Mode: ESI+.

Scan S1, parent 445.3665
picco 445.3664 int. 1.00 [precursor]; picco 427.3559 int. 0.11 [C29H47O2+ loss of H2O]; picco 139.0757 int. 0.11 [C8H11O2+]; picco 307.2968 int. 0.11; picco 417.3729 int. 0.10 [C28H49O2+ loss of CO]; picco 289.2883 int. 0.08 [C21H37+]; picco 399.3606 int. 0.06; picco 165.0913 int. 0.04 [C10H13O2+]; picco 193.0859 int. 0.04 [C11H13O3+]; picco 151.0748 int. 0.04 [C9H11O2+]
ID: Ion formula C29H49O3+; adduct and structure open. (p = 0.98). It comes off at 9.7 min.

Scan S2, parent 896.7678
picco 599.4992 int. 1.00; picco 879.7383 int. 0.88; picco 896.7639 int. 0.66 [precursor]; picco 597.4847 int. 0.51; picco 601.5137 int. 0.48; picco 861.7310 int. 0.17 [C57H97O5+ loss of H2O + NH3]; picco 263.2373 int. 0.10 [C18H31O+]; picco 337.2746 int. 0.10 [C21H37O3+]; picco 261.2220 int. 0.09 [C18H29O+]; picco 601.1063 int. 0.08
ID: Formula only (level 4): ion C57H102NO6+; adduct uncertain. It comes off at 10.1 min.

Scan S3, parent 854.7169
picco 854.7211 int. 1.00 [precursor]; picco 597.4891 int. 0.13 [C39H65O4+]; picco 559.4684 int. 0.10; picco 837.6954 int. 0.09 [C54H93O6+ loss of NH3]; picco 599.5029 int. 0.07 [C39H67O4+]; picco 557.4575 int. 0.06 [C36H61O4+]; picco 561.4885 int. 0.04 [C36H65O4+]; picco 772.6465 int. 0.04 [C48H86NO6+ loss of C6H10]; picco 595.4717 int. 0.03 [C39H63O4+]; picco 533.4550 int. 0.03 [C34H61O4+]
ID: Ion formula C54H96NO6+; adduct and structure open. Class: Glycerolipids. (p = 0.98). It comes off at 9.8 min.

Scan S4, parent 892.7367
picco 892.7355 int. 1.00 [precursor]; picco 597.4866 int. 0.53 [C39H65O4+]; picco 595.4713 int. 0.32 [C39H63O4+]; picco 875.7117 int. 0.28 [C57H95O6+ loss of NH3]; picco 599.5033 int. 0.19 [C39H67O4+]; picco 337.2735 int. 0.05 [C21H37O3+]; picco 857.6967 int. 0.04; picco 261.2220 int. 0.03 [C18H29O+]; picco 619.5231 int. 0.03; picco 593.5056 int. 0.02
ID: Lipid: TG 54:8 (C57H94O6, [M+NH4]+). It comes off at 9.8 min.

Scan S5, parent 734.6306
picco 734.6199 int. 1.00; picco 461.3648 int. 0.15 [C29H49O4+]; picco 575.5043 int. 0.13 [C37H67O4+]; picco 437.3643 int. 0.12 [C27H49O4+]; picco 439.3770 int. 0.11 [C27H51O4+]; picco 435.3453 int. 0.10 [C27H47O4+]; picco 717.6024 int. 0.06 [C45H81O6+ loss of NH3]; picco 601.5236 int. 0.06; picco 573.4886 int. 0.06 [C37H65O4+]; picco 635.6622 int. 0.05
ID: Ion formula C45H84NO6+; adduct and structure open. Class: Glycerolipids. (p = 0.98). It comes off at 9.1 min.

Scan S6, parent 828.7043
picco 828.7103 int. 1.00 [precursor]; picco 533.4517 int. 0.15; picco 531.4413 int. 0.12 [C34H59O4+]; picco 597.4918 int. 0.11 [C39H65O4+]; picco 811.6810 int. 0.10 [C52H91O6+ loss of NH3]; picco 493.4230 int. 0.05; picco 601.5154 int. 0.05; picco 599.5078 int. 0.02 [C39H67O4+]; picco 810.7658 int. 0.02; picco 793.6592 int. 0.02
ID: [M+NH4]+ of TG 49:5, C52H90O6 (rule-based lipid annotation). It comes off at 9.7 min.

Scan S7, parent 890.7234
picco 591.4994 int. 1.00 [C37H67O5+]; picco 617.5133 int. 0.68 [C39H69O5+]; picco 873.7482 int. 0.47; picco 577.5164 int. 0.42; picco 603.5310 int. 0.37; picco 595.4733 int. 0.11 [C39H63O4+]; picco 597.4850 int. 0.08; picco 593.5153 int. 0.08 [C37H69O5+]; picco 571.4683 int. 0.08; picco 545.4568 int. 0.07 [C35H61O4+]
ID: Best ion formula, uncertain: C57H96NO6+. It comes off at 9.6 min.

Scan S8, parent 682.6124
picco 369.3521 int. 1.00 [C27H45+]; picco 682.6099 int. 0.38 [precursor]; picco 367.3353 int. 0.14 [C27H43+]; picco 385.3454 int. 0.08 [C27H45O+]; picco 665.4544 int. 0.05
ID: [M+NH4]+ of CE 18:2;O, C45H76O3. (p = 0.94). It comes off at 9.9 min.

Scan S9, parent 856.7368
picco 856.7337 int. 1.00 [precursor]; picco 559.4713 int. 0.37 [C36H63O4+]; picco 561.4869 int. 0.33 [C36H65O4+]; picco 599.5018 int. 0.32 [C39H67O4+]; picco 597.4858 int. 0.26 [C39H65O4+]; picco 839.7112 int. 0.19 [C54H95O6+ loss of NH3]; picco 337.2722 int. 0.05; picco 821.7009 int. 0.03 [C54H93O5+ loss of H2O + NH3]; picco 261.2206 int. 0.03 [C18H29O+]; picco 575.4999 int. 0.02
ID: triacylglycerol; TG 51:5; C54H94O6; [M+NH4]+. It comes off at 10.0 min.

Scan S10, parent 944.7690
picco 944.7665 int. 1.00 [precursor]; picco 599.5026 int. 0.35 [C39H67O4+]; picco 623.5023 int. 0.20 [C41H67O4+]; picco 647.5021 int. 0.17 [C43H67O4+]; picco 927.7431 int. 0.12 [C61H99O6+ loss of NH3]; picco 337.2734 int. 0.05 [C21H37O3+]; picco 597.4863 int. 0.04 [C39H65O4+]; picco 649.5155 int. 0.04; picco 625.5173 int. 0.02 [C41H69O4+]; picco 645.4861 int. 0.02 [C43H65O4+]
ID: Lipid: TG 58:10 (C61H98O6, [M+NH4]+). Only the total of carbons and double bonds is known. It comes off at 10.0 min.

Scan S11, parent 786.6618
picco 184.0733 int. 1.00; picco 489.3972 int. 0.78 [C31H53O4+]; picco 599.5027 int. 0.56 [C39H67O4+]; picco 491.4111 int. 0.49 [C31H55O4+]; picco 769.6326 int. 0.38 [C49H85O6+ loss of NH3]; picco 597.4908 int. 0.36 [C39H65O4+]; picco 487.3864 int. 0.05; picco 261.2211 int. 0.04 [C18H29O+]
ID: triacylglycerol; TG 46:5; C49H84O6; [M+NH4]+. It comes off at 9.2 min.

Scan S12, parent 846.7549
picco 573.4846 int. 1.00; picco 549.4840 int. 0.91; picco 601.5159 int. 0.77; picco 547.4691 int. 0.73; picco 846.7463 int. 0.67; picco 575.5005 int. 0.62; picco 551.5009 int. 0.58; picco 829.7246 int. 0.34; picco 577.5160 int. 0.13; picco 811.7148 int. 0.11 [C53H95O5+ loss of H2O + NH3]
ID: Level 3: TG 50:3 | C53H96O6 | [M+NH4]+. It comes off at 10.3 min.

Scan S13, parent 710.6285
picco 710.6265 int. 1.00 [precursor]; picco 411.3469 int. 0.53 [C25H47O4+]; picco 437.3628 int. 0.46 [C27H49O4+]; picco 577.5162 int. 0.35; picco 465.3946 int. 0.10 [C29H53O4+]; picco 549.4869 int. 0.07 [C35H65O4+]; picco 439.3790 int. 0.05 [C27H51O4+]; picco 521.4598 int. 0.04 [C33H61O4+]; picco 493.4349 int. 0.04; picco 523.4679 int. 0.03
ID: triacylglycerol; TG 40:1; C43H80O6; [M+NH4]+. It comes off at 9.3 min.

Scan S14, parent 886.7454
picco 575.5036 int. 1.00 [C37H67O4+]; picco 886.7498 int. 0.95 [precursor]; picco 577.5188 int. 0.34 [C37H69O4+]; picco 869.7234 int. 0.27 [C55H97O7+ loss of NH3]; picco 613.4820 int. 0.05 [C39H65O5+]
ID: Best ion formula, uncertain: C55H100NO7+. It comes off at 9.8 min.

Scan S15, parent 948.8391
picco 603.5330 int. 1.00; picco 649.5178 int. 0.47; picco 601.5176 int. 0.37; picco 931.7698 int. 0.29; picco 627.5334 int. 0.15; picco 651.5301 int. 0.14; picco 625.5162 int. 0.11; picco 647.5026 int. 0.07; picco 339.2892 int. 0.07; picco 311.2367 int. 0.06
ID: No confident match or formula. It comes off at 10.4 min.

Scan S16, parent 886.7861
picco 886.7861 int. 1.00 [precursor]; picco 589.5172 int. 0.33 [C38H69O4+]; picco 599.5022 int. 0.23 [C39H67O4+]; picco 587.5013 int. 0.15 [C38H67O4+]; picco 868.8413 int. 0.14; picco 601.5139 int. 0.14; picco 869.7532 int. 0.13; picco 591.5345 int. 0.12 [C38H71O4+]; picco 575.4982 int. 0.05; picco 577.5146 int. 0.05
ID: Ion formula C56H104NO6+; adduct and structure open. Class: Glycerolipids. (p = 1.00). It comes off at 10.4 min.

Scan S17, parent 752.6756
picco 752.6760 int. 1.00 [precursor]; picco 479.4071 int. 0.21; picco 453.3925 int. 0.21 [C28H53O4+]; picco 493.4269 int. 0.11 [C31H57O4+]; picco 577.5189 int. 0.10 [C37H69O4+]; picco 507.4406 int. 0.10 [C32H59O4+]; picco 495.4429 int. 0.10 [C31H59O4+]; picco 481.4258 int. 0.09 [C30H57O4+]; picco 563.5063 int. 0.08 [C36H67O4+]; picco 535.4738 int. 0.06 [C34H63O4+]
ID: Lipid: TG 43:1 (C46H86O6, [M+NH4]+). It comes off at 9.7 min.

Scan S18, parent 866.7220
picco 866.7219 int. 1.00 [precursor]; picco 571.4717 int. 0.22 [C37H63O4+]; picco 849.6938 int. 0.18 [C55H93O6+ loss of NH3]; picco 569.4558 int. 0.16 [C37H61O4+]; picco 573.4863 int. 0.13 [C37H65O4+]; picco 595.4702 int. 0.12 [C39H63O4+]; picco 597.4872 int. 0.08 [C39H65O4+]; picco 599.5018 int. 0.04 [C39H67O4+]; picco 593.5168 int. 0.03 [C37H69O5+]; picco 545.4559 int. 0.02 [C35H61O4+]
ID: Level 3: TG 52:7 | C55H92O6 | [M+NH4]+. It comes off at 9.7 min.

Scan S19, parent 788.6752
picco 788.6735 int. 1.00 [precursor]; picco 491.4073 int. 0.28; picco 601.5158 int. 0.19; picco 489.3940 int. 0.16 [C31H53O4+]; picco 599.5037 int. 0.14 [C39H67O4+]; picco 493.4235 int. 0.14 [C31H57O4+]; picco 771.6510 int. 0.11 [C49H87O6+ loss of NH3]; picco 184.0740 int. 0.05; picco 573.4864 int. 0.03 [C37H65O4+]; picco 543.4370 int. 0.02
ID: triacylglycerol; TG 46:4; C49H86O6; [M+NH4]+. It comes off at 9.5 min.

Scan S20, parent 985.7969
picco 985.7921 int. 1.00 [precursor]; picco 900.7042 int. 0.37 [C58H94NO6+ loss of C5H11N]; picco 823.6688 int. 0.04 [C55H87N2O3+]; picco 59.0629 int. 0.04; picco 925.6703 int. 0.02; picco 824.6744 int. 0.02; picco 968.8693 int. 0.02
ID: Ion formula C63H105N2O6+; adduct and structure open. This ion alone may not settle the call. (p = 0.97). It comes off at 9.9 min.

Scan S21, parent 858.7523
picco 858.7516 int. 1.00 [precursor]; picco 561.4884 int. 0.71 [C36H65O4+]; picco 599.5040 int. 0.53 [C39H67O4+]; picco 601.5188 int. 0.38 [C39H69O4+]; picco 841.7285 int. 0.28 [C54H97O6+ loss of NH3]; picco 563.5032 int. 0.27 [C36H67O4+]; picco 559.4725 int. 0.25 [C36H63O4+]; picco 585.4886 int. 0.11 [C38H65O4+]; picco 573.4868 int. 0.07 [C37H65O4+]; picco 575.5034 int. 0.05 [C37H67O4+]
ID: Level 3: TG 51:4 | C54H96O6 | [M+NH4]+. Sum composition; the individual chains are not resolved. It comes off at 10.2 min.

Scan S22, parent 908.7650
picco 908.7703 int. 1.00 [precursor]; picco 563.5017 int. 0.23 [C36H67O4+]; picco 890.8242 int. 0.12; picco 430.3800 int. 0.09 [C29H50O2+•]; picco 429.3728 int. 0.07 [C29H49O2+]; picco 902.7290 int. 0.06; picco 609.4904 int. 0.06 [C40H65O4+]; picco 649.5183 int. 0.05 [C43H69O4+]; picco 431.3846 int. 0.04; picco 446.3765 int. 0.04
ID: [M+NH4]+ of TG 55:7, C58H98O6 (rule-based lipid annotation). It comes off at 10.2 min.

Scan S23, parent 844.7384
picco 547.4695 int. 1.00; picco 599.5007 int. 0.91; picco 827.7086 int. 0.71; picco 844.7335 int. 0.65 [precursor]; picco 545.4557 int. 0.41 [C35H61O4+]; picco 549.4880 int. 0.40 [C35H65O4+]; picco 573.4871 int. 0.32 [C37H65O4+]; picco 571.4721 int. 0.21 [C37H63O4+]; picco 601.5156 int. 0.20; picco 809.7008 int. 0.14 [C53H93O5+ loss of H2O + NH3]
ID: [M+NH4]+ of TG 50:4, C53H94O6 (rule-based lipid annotation). It comes off at 10.0 min.

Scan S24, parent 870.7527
picco 575.4996 int. 1.00; picco 853.7225 int. 0.98; picco 573.4843 int. 0.97; picco 597.4843 int. 0.93; picco 870.7482 int. 0.80 [precursor]; picco 599.5001 int. 0.57; picco 571.4713 int. 0.33 [C37H63O4+]; picco 835.7147 int. 0.26 [C55H95O5+ loss of H2O + NH3]; picco 261.2217 int. 0.25 [C18H29O+]; picco 601.5185 int. 0.17 [C39H69O4+]
ID: The ion is best explained as C55H100NO6+. It comes off at 10.1 min.

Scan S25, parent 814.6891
picco 814.6915 int. 1.00 [precursor]; picco 519.4410 int. 0.27 [C33H59O4+]; picco 517.4271 int. 0.21 [C33H57O4+]; picco 597.4880 int. 0.20 [C39H65O4+]; picco 797.6631 int. 0.16 [C51H89O6+ loss of NH3]; picco 599.5024 int. 0.07 [C39H67O4+]; picco 521.4597 int. 0.04 [C33H61O4+]; picco 779.6526 int. 0.02 [C51H87O5+ loss of H2O + NH3]; picco 261.2222 int. 0.02 [C18H29O+]; picco 569.4573 int. 0.02 [C37H61O4+]
ID: Lipid: TG 48:5 (C51H88O6, [M+NH4]+). It comes off at 9.6 min.

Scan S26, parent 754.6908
picco 754.6930 int. 1.00 [precursor]; picco 481.4266 int. 0.61 [C30H57O4+]; picco 509.4537 int. 0.39; picco 495.4390 int. 0.36 [C31H59O4+]; picco 537.4835 int. 0.27; picco 523.4708 int. 0.13 [C33H63O4+]; picco 551.5059 int. 0.10 [C35H67O4+]; picco 467.4066 int. 0.09; picco 565.5168 int. 0.08; picco 453.3897 int. 0.03
ID: triacylglycerol; TG 43:0; C46H88O6; [M+NH4]+. Sum composition; the individual chains are not resolved. It comes off at 10.0 min.

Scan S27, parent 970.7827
picco 970.7878 int. 1.00 [precursor]; picco 625.5161 int. 0.18; picco 649.5168 int. 0.12 [C43H69O4+]; picco 953.7568 int. 0.05 [C63H101O6+ loss of NH3]; picco 671.5051 int. 0.04 [C45H67O4+]; picco 623.5057 int. 0.04 [C41H67O4+]; picco 339.2922 int. 0.03 [C21H39O3+]; picco 697.5209 int. 0.01 [C47H69O4+]; picco 651.5375 int. 0.01 [C43H71O4+]; picco 203.1787 int. 0.01 [C15H23+]
ID: triacylglycerol; TG 60:11; C63H100O6; [M+NH4]+. It comes off at 10.2 min.

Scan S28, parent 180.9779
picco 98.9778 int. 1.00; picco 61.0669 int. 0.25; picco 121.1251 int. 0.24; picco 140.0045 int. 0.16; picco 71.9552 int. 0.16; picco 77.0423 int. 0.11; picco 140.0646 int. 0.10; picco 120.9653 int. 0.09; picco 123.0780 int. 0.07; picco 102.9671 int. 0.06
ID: No confident match or formula. It comes off at 9.6 min.

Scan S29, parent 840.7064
picco 840.7055 int. 1.00 [precursor]; picco 823.6776 int. 0.13; picco 519.4387 int. 0.12; picco 545.4541 int. 0.11; picco 543.4388 int. 0.11 [C35H59O4+]; picco 547.4716 int. 0.10 [C35H63O4+]; picco 599.5014 int. 0.08 [C39H67O4+]; picco 595.4659 int. 0.08; picco 521.4584 int. 0.05 [C33H61O4+]; picco 597.4838 int. 0.04
ID: [M+NH4]+ of TG 50:6, C53H90O6 (rule-based lipid annotation). Sum composition; the individual chains are not resolved. It comes off at 9.7 min.

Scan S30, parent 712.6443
picco 712.6404 int. 1.00 [precursor]; picco 439.3772 int. 0.80 [C27H51O4+]; picco 411.3457 int. 0.26 [C25H47O4+]; picco 579.5333 int. 0.22 [C37H71O4+]; picco 551.5044 int. 0.17 [C35H67O4+]; picco 467.4087 int. 0.13 [C29H55O4+]; picco 495.4433 int. 0.07 [C31H59O4+]; picco 523.4785 int. 0.06
ID: [M+NH4]+ of TG 40:0, C43H82O6 (rule-based lipid annotation). It comes off at 9.6 min.

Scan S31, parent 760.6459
picco 184.0731 int. 1.00; picco 463.3797 int. 0.72 [C29H51O4+]; picco 599.5050 int. 0.47 [C39H67O4+]; picco 465.3955 int. 0.44 [C29H53O4+]; picco 743.6224 int. 0.26 [C47H83O6+ loss of NH3]; picco 461.3625 int. 0.23 [C29H49O4+]; picco 573.4828 int. 0.14; picco 487.3767 int. 0.10 [C31H51O4+]; picco 601.5132 int. 0.08; picco 185.0780 int. 0.07
ID: triacylglycerol; TG 44:4; C47H82O6; [M+NH4]+. It comes off at 9.2 min.

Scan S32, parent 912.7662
picco 912.7563 int. 1.00; picco 895.7343 int. 0.45; picco 615.4939 int. 0.36; picco 613.4858 int. 0.19 [C39H65O5+]; picco 601.5200 int. 0.17 [C39H69O4+]; picco 599.4974 int. 0.10; picco 617.5126 int. 0.06 [C39H69O5+]; picco 877.7186 int. 0.05; picco 277.2174 int. 0.03 [C18H29O2+]; picco 589.4807 int. 0.02 [C37H65O5+]
ID: Level 4: C57H102NO7+. It comes off at 9.3 min.

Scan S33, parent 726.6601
picco 726.6534 int. 1.00; picco 453.3944 int. 0.41 [C28H53O4+]; picco 467.4111 int. 0.16 [C29H55O4+]; picco 537.4903 int. 0.15 [C34H65O4+]; picco 481.4283 int. 0.13 [C30H57O4+]; picco 551.5006 int. 0.08; picco 523.4637 int. 0.08; picco 509.4536 int. 0.07; picco 439.3930 int. 0.04; picco 495.4356 int. 0.04
ID: [M+NH4]+ of TG 41:0, C44H84O6 (rule-based lipid annotation). It comes off at 9.7 min.

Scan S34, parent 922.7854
picco 922.7798 int. 1.00 [precursor]; picco 601.5163 int. 0.77; picco 625.5167 int. 0.40 [C41H69O4+]; picco 905.7565 int. 0.38 [C59H101O6+ loss of NH3]; picco 623.5022 int. 0.33 [C41H67O4+]; picco 575.5011 int. 0.21; picco 649.5180 int. 0.21 [C43H69O4+]; picco 603.5321 int. 0.16; picco 339.2893 int. 0.08 [C21H39O3+]; picco 599.5018 int. 0.07 [C39H67O4+]
ID: Lipid: TG 56:7 (C59H100O6, [M+NH4]+). It comes off at 10.3 min.

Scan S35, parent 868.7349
picco 868.7348 int. 1.00 [precursor]; picco 571.4714 int. 0.61 [C37H63O4+]; picco 573.4868 int. 0.48 [C37H65O4+]; picco 597.4869 int. 0.45 [C39H65O4+]; picco 851.7109 int. 0.41 [C55H95O6+ loss of NH3]; picco 599.5030 int. 0.22 [C39H67O4+]; picco 833.7012 int. 0.06 [C55H93O5+ loss of H2O + NH3]; picco 261.2221 int. 0.04 [C18H29O+]; picco 337.2741 int. 0.03 [C21H37O3+]; picco 569.4559 int. 0.03 [C37H61O4+]
ID: [M+NH4]+ of TG 52:6, C55H94O6 (rule-based lipid annotation). It comes off at 9.8 min.

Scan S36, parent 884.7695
picco 884.7662 int. 1.00 [precursor]; picco 587.5027 int. 0.32 [C38H67O4+]; picco 589.5179 int. 0.26 [C38H69O4+]; picco 867.7419 int. 0.20 [C56H99O6+ loss of NH3]; picco 599.5008 int. 0.17; picco 597.4862 int. 0.15 [C39H65O4+]; picco 585.4853 int. 0.10; picco 580.8265 int. 0.04; picco 601.5151 int. 0.04; picco 866.8297 int. 0.04
ID: [M+NH4]+ of TG 53:5, C56H98O6 (rule-based lipid annotation). It comes off at 10.2 min.

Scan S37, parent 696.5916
picco 369.3522 int. 1.00 [C27H45+]; picco 696.5932 int. 0.71 [precursor]; picco 311.2229 int. 0.10 [C18H31O4+]; picco 293.2104 int. 0.06 [C18H29O3+]; picco 679.5644 int. 0.05 [C45H75O4+ loss of NH3]
ID: C45H78NO4+; most likely C45H74O4 as [M+NH4]+. No structure assigned. Class: Steroids and steroid derivatives. (p = 0.99). It comes off at 9.3 min.

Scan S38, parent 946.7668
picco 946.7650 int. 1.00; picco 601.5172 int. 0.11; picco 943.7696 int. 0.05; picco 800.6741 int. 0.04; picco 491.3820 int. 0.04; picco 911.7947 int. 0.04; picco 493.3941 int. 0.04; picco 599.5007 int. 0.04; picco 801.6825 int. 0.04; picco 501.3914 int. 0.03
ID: Unknown. It comes off at 9.8 min.

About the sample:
Source: Homo sapiens
This injection: material: blood plasma; time: baseline before first ECT; method: QTOF positive mode; treatment: electroconvulsive therapy; clinical group: treatment-resistant depression
Dataset: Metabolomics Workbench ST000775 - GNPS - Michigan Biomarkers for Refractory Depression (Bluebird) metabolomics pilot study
